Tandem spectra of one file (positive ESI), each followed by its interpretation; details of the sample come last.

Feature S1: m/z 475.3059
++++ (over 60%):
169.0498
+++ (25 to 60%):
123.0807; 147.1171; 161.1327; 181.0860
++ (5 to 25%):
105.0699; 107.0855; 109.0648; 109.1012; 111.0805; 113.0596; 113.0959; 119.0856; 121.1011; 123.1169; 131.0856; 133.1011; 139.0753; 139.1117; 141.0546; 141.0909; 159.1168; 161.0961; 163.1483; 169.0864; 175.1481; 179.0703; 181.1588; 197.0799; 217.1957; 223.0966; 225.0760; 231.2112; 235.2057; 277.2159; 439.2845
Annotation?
Composition C28H43O6+; not identified further. Confidence 0.99. Eluted at 417 s.
Peak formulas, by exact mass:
439.2845 C28H39O4+
277.2159 C18H29O2+
235.2057 C16H27O+
231.2112 C17H27+
225.0760 C11H13O5+
223.0966 C12H15O4+
217.1957 C16H25+
181.1588 C12H21O+
181.0860 C10H13O3+
179.0703 C10H11O3+
175.1481 C13H19+
169.0864 C9H13O3+
169.0498 C8H9O4+
163.1483 C12H19+
161.1327 C12H17+
161.0961 C11H13O+
159.1168 C12H15+
147.1171 C11H15+
141.0909 C8H13O2+
141.0546 C7H9O3+
139.1117 C9H15O+
139.0753 C8H11O2+
133.1011 C10H13+
131.0856 C10H11+
123.1169 C9H15+
123.0807 C8H11O+
121.1011 C9H13+
119.0856 C9H11+
113.0959 C7H13O+
113.0596 C6H9O2+
111.0805 C7H11O+
109.1012 C8H13+
109.0648 C7H9O+
107.0855 C8H11+
105.0699 C8H9+

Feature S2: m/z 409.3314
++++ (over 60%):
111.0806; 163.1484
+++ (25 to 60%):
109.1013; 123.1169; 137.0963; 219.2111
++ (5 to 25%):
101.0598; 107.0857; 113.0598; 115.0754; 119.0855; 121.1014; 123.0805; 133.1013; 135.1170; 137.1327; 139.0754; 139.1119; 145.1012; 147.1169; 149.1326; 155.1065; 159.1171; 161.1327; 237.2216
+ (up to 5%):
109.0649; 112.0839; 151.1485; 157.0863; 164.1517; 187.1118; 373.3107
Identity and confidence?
Composition C25H45O4+; not identified further. Confidence 0.95. Eluted at 415 s.
Peak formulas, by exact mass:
373.3107 C25H41O2+
237.2216 C16H29O+
219.2111 C16H27+
187.1118 C13H15O+
163.1484 C12H19+
161.1327 C12H17+
159.1171 C12H15+
157.0863 C8H13O3+
155.1065 C9H15O2+
151.1485 C11H19+
149.1326 C11H17+
147.1169 C11H15+
145.1012 C11H13+
139.1119 C9H15O+
139.0754 C8H11O2+
137.1327 C10H17+
137.0963 C9H13O+
135.1170 C10H15+
133.1013 C10H13+
123.1169 C9H15+
123.0805 C8H11O+
121.1014 C9H13+
119.0855 C9H11+
115.0754 C6H11O2+
113.0598 C6H9O2+
111.0806 C7H11O+
109.1013 C8H13+
109.0649 C7H9O+
107.0857 C8H11+
101.0598 C5H9O2+

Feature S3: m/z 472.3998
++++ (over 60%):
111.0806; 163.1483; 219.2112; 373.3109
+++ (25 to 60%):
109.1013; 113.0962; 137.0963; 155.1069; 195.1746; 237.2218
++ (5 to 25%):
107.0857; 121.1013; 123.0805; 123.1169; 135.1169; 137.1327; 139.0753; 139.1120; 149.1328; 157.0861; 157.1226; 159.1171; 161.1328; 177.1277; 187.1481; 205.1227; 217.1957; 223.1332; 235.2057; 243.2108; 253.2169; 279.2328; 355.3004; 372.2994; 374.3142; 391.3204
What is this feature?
Composition C27H54NO5+; not identified further. Confidence 0.98. Eluted at 415 s.
Peak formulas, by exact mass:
391.3204 C25H43O3+
373.3109 C25H41O2+
355.3004 C25H39O+
253.2169 C16H29O2+
243.2108 C18H27+
237.2218 C16H29O+
235.2057 C16H27O+
223.1332 C13H19O3+
219.2112 C16H27+
217.1957 C16H25+
205.1227 C13H17O2+
195.1746 C13H23O+
187.1481 C14H19+
177.1277 C12H17O+
163.1483 C12H19+
161.1328 C12H17+
159.1171 C12H15+
157.1226 C9H17O2+
157.0861 C8H13O3+
155.1069 C9H15O2+
149.1328 C11H17+
139.1120 C9H15O+
139.0753 C8H11O2+
137.1327 C10H17+
137.0963 C9H13O+
135.1169 C10H15+
123.1169 C9H15+
123.0805 C8H11O+
121.1013 C9H13+
113.0962 C7H13O+
111.0806 C7H11O+
109.1013 C8H13+
107.0857 C8H11+

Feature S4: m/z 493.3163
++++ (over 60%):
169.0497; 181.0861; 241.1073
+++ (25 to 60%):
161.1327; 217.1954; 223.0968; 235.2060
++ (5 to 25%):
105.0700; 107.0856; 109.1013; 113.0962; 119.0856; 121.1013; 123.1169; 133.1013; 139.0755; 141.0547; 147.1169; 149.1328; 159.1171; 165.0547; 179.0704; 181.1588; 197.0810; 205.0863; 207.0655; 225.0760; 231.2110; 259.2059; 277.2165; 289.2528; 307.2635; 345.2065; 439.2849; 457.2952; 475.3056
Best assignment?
Composition C28H45O7+; not identified further. Confidence 0.93. Eluted at 415 s.
Peak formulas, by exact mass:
475.3056 C28H43O6+
457.2952 C28H41O5+
439.2849 C28H39O4+
345.2065 C21H29O4+
307.2635 C20H35O2+
289.2528 C20H33O+
277.2165 C18H29O2+
259.2059 C18H27O+
241.1073 C12H17O5+
235.2060 C16H27O+
231.2110 C17H27+
225.0760 C11H13O5+
223.0968 C12H15O4+
217.1954 C16H25+
207.0655 C11H11O4+
205.0863 C12H13O3+
197.0810 C10H13O4+
181.1588 C12H21O+
181.0861 C10H13O3+
179.0704 C10H11O3+
169.0497 C8H9O4+
165.0547 C9H9O3+
161.1327 C12H17+
159.1171 C12H15+
149.1328 C11H17+
147.1169 C11H15+
141.0547 C7H9O3+
139.0755 C8H11O2+
133.1013 C10H13+
123.1169 C9H15+
121.1013 C9H13+
119.0856 C9H11+
113.0962 C7H13O+
109.1013 C8H13+
107.0856 C8H11+
105.0700 C8H9+

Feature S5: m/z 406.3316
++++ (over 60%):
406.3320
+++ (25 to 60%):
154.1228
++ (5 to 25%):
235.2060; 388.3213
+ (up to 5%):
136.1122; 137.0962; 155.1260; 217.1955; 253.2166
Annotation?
Composition C25H44NO3+; not identified further. Confidence 0.99. Eluted at 355 s.
Peak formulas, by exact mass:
406.3320 C25H44NO3+ (precursor)
388.3213 C25H42NO2+
253.2166 C16H29O2+
235.2060 C16H27O+
217.1955 C16H25+
154.1228 C9H16NO+
137.0962 C9H13O+
136.1122 C9H14N+

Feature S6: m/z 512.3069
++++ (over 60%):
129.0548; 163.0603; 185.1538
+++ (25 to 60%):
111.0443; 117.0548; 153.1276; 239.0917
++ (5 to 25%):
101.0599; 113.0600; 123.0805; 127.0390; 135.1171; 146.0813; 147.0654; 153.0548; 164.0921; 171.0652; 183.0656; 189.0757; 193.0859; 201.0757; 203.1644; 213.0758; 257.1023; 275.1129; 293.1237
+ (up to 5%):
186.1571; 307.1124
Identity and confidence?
Likely formula C23H42O11 ([M+NH4]+, ion C23H46NO11+). Confidence 1.00. Eluted at 322 s.
Peak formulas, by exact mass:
293.1237 C12H21O8+
275.1129 C12H19O7+
257.1023 C12H17O6+
239.0917 C12H15O5+
213.0758 C10H13O5+
203.1644 C11H23O3+
201.0757 C9H13O5+
193.0859 C11H13O3+
189.0757 C8H13O5+
185.1538 C11H21O2+
183.0656 C9H11O4+
171.0652 C8H11O4+
164.0921 C6H14NO4+
163.0603 C6H11O5+
153.1276 C10H17O+
153.0548 C8H9O3+
147.0654 C6H11O4+
135.1171 C10H15+
129.0548 C6H9O3+
127.0390 C6H7O3+
123.0805 C8H11O+
117.0548 C5H9O3+
113.0600 C6H9O2+
111.0443 C6H7O2+
101.0599 C5H9O2+

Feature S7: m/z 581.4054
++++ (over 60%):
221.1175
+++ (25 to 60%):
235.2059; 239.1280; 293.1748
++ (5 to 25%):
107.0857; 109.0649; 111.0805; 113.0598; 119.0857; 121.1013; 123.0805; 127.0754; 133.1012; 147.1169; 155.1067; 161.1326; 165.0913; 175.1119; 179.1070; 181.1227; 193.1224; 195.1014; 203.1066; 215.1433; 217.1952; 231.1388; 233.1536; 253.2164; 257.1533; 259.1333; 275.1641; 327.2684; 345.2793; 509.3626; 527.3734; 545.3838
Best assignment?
Composition C33H57O8+; not identified further. Confidence 0.99. Eluted at 403 s.
Peak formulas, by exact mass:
545.3838 C33H53O6+
527.3734 C33H51O5+
509.3626 C33H49O4+
345.2793 C23H37O2+
327.2684 C23H35O+
293.1748 C17H25O4+
275.1641 C17H23O3+
259.1333 C16H19O3+
257.1533 C17H21O2+
253.2164 C16H29O2+
239.1280 C13H19O4+
235.2059 C16H27O+
233.1536 C15H21O2+
231.1388 C15H19O2+
221.1175 C13H17O3+
217.1952 C16H25+
215.1433 C15H19O+
203.1066 C13H15O2+
195.1014 C11H15O3+
193.1224 C12H17O2+
181.1227 C11H17O2+
179.1070 C11H15O2+
175.1119 C12H15O+
165.0913 C10H13O2+
161.1326 C12H17+
155.1067 C9H15O2+
147.1169 C11H15+
133.1012 C10H13+
127.0754 C7H11O2+
123.0805 C8H11O+
121.1013 C9H13+
119.0857 C9H11+
113.0598 C6H9O2+
111.0805 C7H11O+
109.0649 C7H9O+
107.0857 C8H11+

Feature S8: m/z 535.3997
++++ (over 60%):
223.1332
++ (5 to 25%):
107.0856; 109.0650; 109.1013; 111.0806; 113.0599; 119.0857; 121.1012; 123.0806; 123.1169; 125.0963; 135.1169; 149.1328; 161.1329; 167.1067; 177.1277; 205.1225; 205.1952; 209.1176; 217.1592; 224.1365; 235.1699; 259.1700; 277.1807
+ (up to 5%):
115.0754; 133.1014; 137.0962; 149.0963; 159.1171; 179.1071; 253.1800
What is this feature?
Composition C32H55O6+; not identified further. Confidence 0.98. Eluted at 411 s.
Peak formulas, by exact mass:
277.1807 C17H25O3+
259.1700 C17H23O2+
253.1800 C15H25O3+
235.1699 C15H23O2+
223.1332 C13H19O3+
217.1592 C15H21O+
209.1176 C12H17O3+
205.1952 C15H25+
205.1225 C13H17O2+
179.1071 C11H15O2+
177.1277 C12H17O+
167.1067 C10H15O2+
161.1329 C12H17+
159.1171 C12H15+
149.1328 C11H17+
149.0963 C10H13O+
137.0962 C9H13O+
135.1169 C10H15+
133.1014 C10H13+
125.0963 C8H13O+
123.1169 C9H15+
123.0806 C8H11O+
121.1012 C9H13+
119.0857 C9H11+
115.0754 C6H11O2+
113.0599 C6H9O2+
111.0806 C7H11O+
109.1013 C8H13+
109.0650 C7H9O+
107.0856 C8H11+

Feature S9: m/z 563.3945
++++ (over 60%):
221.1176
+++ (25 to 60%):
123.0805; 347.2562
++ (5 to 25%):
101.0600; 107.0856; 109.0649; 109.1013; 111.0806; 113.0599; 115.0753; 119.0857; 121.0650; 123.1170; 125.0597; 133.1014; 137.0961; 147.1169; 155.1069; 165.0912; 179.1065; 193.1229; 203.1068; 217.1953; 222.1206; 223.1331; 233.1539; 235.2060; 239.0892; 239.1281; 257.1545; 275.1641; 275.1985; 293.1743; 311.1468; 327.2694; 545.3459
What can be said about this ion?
Composition C33H55O7+; not identified further. Confidence 0.97. Eluted at 407 s.
Peak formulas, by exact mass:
327.2694 C23H35O+
293.1743 C17H25O4+
275.1641 C17H23O3+
257.1545 C17H21O2+
239.1281 C13H19O4+
235.2060 C16H27O+
233.1539 C15H21O2+
223.1331 C13H19O3+
221.1176 C13H17O3+
217.1953 C16H25+
203.1068 C13H15O2+
193.1229 C12H17O2+
179.1065 C11H15O2+
165.0912 C10H13O2+
155.1069 C9H15O2+
147.1169 C11H15+
137.0961 C9H13O+
133.1014 C10H13+
125.0597 C7H9O2+
123.1170 C9H15+
123.0805 C8H11O+
121.0650 C8H9O+
119.0857 C9H11+
115.0753 C6H11O2+
113.0599 C6H9O2+
111.0806 C7H11O+
109.1013 C8H13+
109.0649 C7H9O+
107.0856 C8H11+
101.0600 C5H9O2+

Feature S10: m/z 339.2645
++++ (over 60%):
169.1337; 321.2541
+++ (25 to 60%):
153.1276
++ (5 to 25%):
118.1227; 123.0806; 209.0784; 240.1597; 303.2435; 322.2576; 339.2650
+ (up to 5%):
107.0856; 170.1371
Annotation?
Composition C19H35N2O3+; not identified further. Confidence 1.00. Eluted at 373 s.
Peak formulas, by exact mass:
339.2650 C19H35N2O3+ (precursor)
321.2541 C19H33N2O2+
303.2435 C19H31N2O+
240.1597 C13H22NO3+
169.1337 C9H17N2O+
153.1276 C10H17O+
123.0806 C8H11O+
118.1227 C6H16NO+
107.0856 C8H11+

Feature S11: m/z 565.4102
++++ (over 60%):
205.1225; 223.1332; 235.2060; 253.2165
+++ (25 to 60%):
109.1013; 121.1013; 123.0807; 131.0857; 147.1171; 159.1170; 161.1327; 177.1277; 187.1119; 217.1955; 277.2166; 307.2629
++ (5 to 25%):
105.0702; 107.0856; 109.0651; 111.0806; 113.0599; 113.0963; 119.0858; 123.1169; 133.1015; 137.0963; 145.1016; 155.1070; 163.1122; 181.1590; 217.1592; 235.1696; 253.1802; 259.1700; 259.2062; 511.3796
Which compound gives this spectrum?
Composition C33H57O7+; not identified further. Confidence 0.93. Eluted at 411 s.
Peak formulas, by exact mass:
511.3796 C33H51O4+
307.2629 C20H35O2+
277.2166 C18H29O2+
259.2062 C18H27O+
259.1700 C17H23O2+
253.2165 C16H29O2+
253.1802 C15H25O3+
235.2060 C16H27O+
235.1696 C15H23O2+
223.1332 C13H19O3+
217.1955 C16H25+
217.1592 C15H21O+
205.1225 C13H17O2+
187.1119 C13H15O+
181.1590 C12H21O+
177.1277 C12H17O+
163.1122 C11H15O+
161.1327 C12H17+
159.1170 C12H15+
155.1070 C9H15O2+
147.1171 C11H15+
145.1016 C11H13+
137.0963 C9H13O+
133.1015 C10H13+
131.0857 C10H11+
123.1169 C9H15+
123.0807 C8H11O+
121.1013 C9H13+
119.0858 C9H11+
113.0963 C7H13O+
113.0599 C6H9O2+
111.0806 C7H11O+
109.1013 C8H13+
109.0651 C7H9O+
107.0856 C8H11+
105.0702 C8H9+

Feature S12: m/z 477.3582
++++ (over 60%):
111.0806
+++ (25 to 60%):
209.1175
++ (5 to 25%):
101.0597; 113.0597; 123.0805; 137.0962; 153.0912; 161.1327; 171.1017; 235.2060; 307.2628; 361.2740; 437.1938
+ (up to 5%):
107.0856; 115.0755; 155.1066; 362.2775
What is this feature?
Tentative composition C29H49O5+. Confidence 0.84. Eluted at 397 s.
Peak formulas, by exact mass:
361.2740 C23H37O3+
307.2628 C20H35O2+
235.2060 C16H27O+
209.1175 C12H17O3+
171.1017 C9H15O3+
161.1327 C12H17+
155.1066 C9H15O2+
153.0912 C9H13O2+
137.0962 C9H13O+
123.0805 C8H11O+
115.0755 C6H11O2+
113.0597 C6H9O2+
111.0806 C7H11O+
107.0856 C8H11+
101.0597 C5H9O2+

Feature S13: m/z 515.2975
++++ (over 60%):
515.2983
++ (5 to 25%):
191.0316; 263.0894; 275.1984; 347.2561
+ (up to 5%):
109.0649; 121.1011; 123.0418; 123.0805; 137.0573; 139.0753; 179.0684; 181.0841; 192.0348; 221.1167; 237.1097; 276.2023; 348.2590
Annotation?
Composition C28H44NaO7+; not identified further. Another ion of the same compound would help confirm this. Confidence 0.91. Eluted at 416 s.
Peak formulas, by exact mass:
515.2983 C28H44NaO7+ (precursor)
347.2561 C20H36NaO3+
275.1984 C16H28NaO2+
263.0894 C12H16NaO5+
237.1097 C11H18NaO4+
221.1167 C13H17O3+
191.0316 C8H8NaO4+
181.0841 C8H14NaO3+
179.0684 C8H12NaO3+
139.0753 C8H11O2+
137.0573 C6H10NaO2+
123.0805 C8H11O+
123.0418 C5H8NaO2+
121.1011 C9H13+
109.0649 C7H9O+

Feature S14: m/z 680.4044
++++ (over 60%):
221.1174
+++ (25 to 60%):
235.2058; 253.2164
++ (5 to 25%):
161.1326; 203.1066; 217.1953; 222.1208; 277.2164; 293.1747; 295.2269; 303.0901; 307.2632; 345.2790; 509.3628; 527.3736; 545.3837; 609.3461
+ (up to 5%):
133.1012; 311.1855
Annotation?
Unassigned. Eluted at 378 s.

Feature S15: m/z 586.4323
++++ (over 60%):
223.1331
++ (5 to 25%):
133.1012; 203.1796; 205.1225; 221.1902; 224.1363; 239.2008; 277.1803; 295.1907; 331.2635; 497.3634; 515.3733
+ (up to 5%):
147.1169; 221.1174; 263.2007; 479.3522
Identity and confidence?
Likely formula C32H56O8 ([M+NH4]+, ion C32H60NO8+). Confidence 0.94. Eluted at 419 s.
Peak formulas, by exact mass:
515.3733 C32H51O5+
497.3634 C32H49O4+
295.1907 C17H27O4+
277.1803 C17H25O3+
263.2007 C17H27O2+
239.2008 C15H27O2+
223.1331 C13H19O3+
221.1902 C15H25O+
221.1174 C13H17O3+
205.1225 C13H17O2+
203.1796 C15H23+
147.1169 C11H15+
133.1012 C10H13+

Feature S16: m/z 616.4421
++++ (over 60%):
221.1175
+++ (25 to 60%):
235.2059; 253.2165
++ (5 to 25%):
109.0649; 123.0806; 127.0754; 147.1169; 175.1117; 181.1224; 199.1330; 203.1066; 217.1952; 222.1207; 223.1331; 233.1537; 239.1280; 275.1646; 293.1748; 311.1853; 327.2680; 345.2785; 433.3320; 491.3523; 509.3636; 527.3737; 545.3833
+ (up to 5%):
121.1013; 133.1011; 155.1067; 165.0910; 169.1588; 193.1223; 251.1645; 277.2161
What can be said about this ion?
Likely formula C33H58O9 ([M+NH4]+, ion C33H62NO9+). Confidence 0.95. Eluted at 401 s.
Peak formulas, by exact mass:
545.3833 C33H53O6+
527.3737 C33H51O5+
327.2680 C23H35O+
311.1853 C17H27O5+
293.1748 C17H25O4+
277.2161 C18H29O2+
275.1646 C17H23O3+
253.2165 C16H29O2+
251.1645 C15H23O3+
239.1280 C13H19O4+
235.2059 C16H27O+
233.1537 C15H21O2+
223.1331 C13H19O3+
221.1175 C13H17O3+
217.1952 C16H25+
203.1066 C13H15O2+
199.1330 C11H19O3+
193.1223 C12H17O2+
181.1224 C11H17O2+
175.1117 C12H15O+
169.1588 C11H21O+
165.0910 C10H13O2+
155.1067 C9H15O2+
147.1169 C11H15+
133.1011 C10H13+
127.0754 C7H11O2+
123.0806 C8H11O+
121.1013 C9H13+
109.0649 C7H9O+

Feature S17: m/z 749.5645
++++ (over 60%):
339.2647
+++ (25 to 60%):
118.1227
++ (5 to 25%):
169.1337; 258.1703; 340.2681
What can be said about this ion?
Composition C38H77N4O10+; not identified further. Confidence 0.95. Eluted at 321 s.
Peak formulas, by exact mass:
339.2647 C19H35N2O3+
258.1703 C13H24NO4+
169.1337 C9H17N2O+
118.1227 C6H16NO+
Structure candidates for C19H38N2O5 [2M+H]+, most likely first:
CCCCCCCC(O)CC(=O)NC(CO)C(=O)NC(CO)CC(C)C, p=30%
other, p=70%

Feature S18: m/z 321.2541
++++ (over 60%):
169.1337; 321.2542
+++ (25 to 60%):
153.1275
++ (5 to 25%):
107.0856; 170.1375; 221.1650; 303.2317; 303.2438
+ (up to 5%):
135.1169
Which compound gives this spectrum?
Composition C19H33N2O2+; not identified further. Confidence 0.99. Eluted at 372 s.
Peak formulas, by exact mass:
321.2542 C19H33N2O2+ (precursor)
303.2438 C19H31N2O+
221.1650 C13H21N2O+
169.1337 C9H17N2O+
153.1275 C10H17O+
135.1169 C10H15+
107.0856 C8H11+

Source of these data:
Organism or sample type: Variovorax sp. YR750
Mass spectrometer: Q Exactive
Study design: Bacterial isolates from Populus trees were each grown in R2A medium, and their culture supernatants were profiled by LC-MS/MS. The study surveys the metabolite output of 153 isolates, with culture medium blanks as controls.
Material: culture supernatant
Medium: R2A
Method: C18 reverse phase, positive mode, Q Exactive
Extract: methanol-water (1:1)
Strain: Variovorax sp. YR750
Data set: Populus trees 153 microbial isolates
Keywords: Populus tree, Plant-microbiome
MassIVE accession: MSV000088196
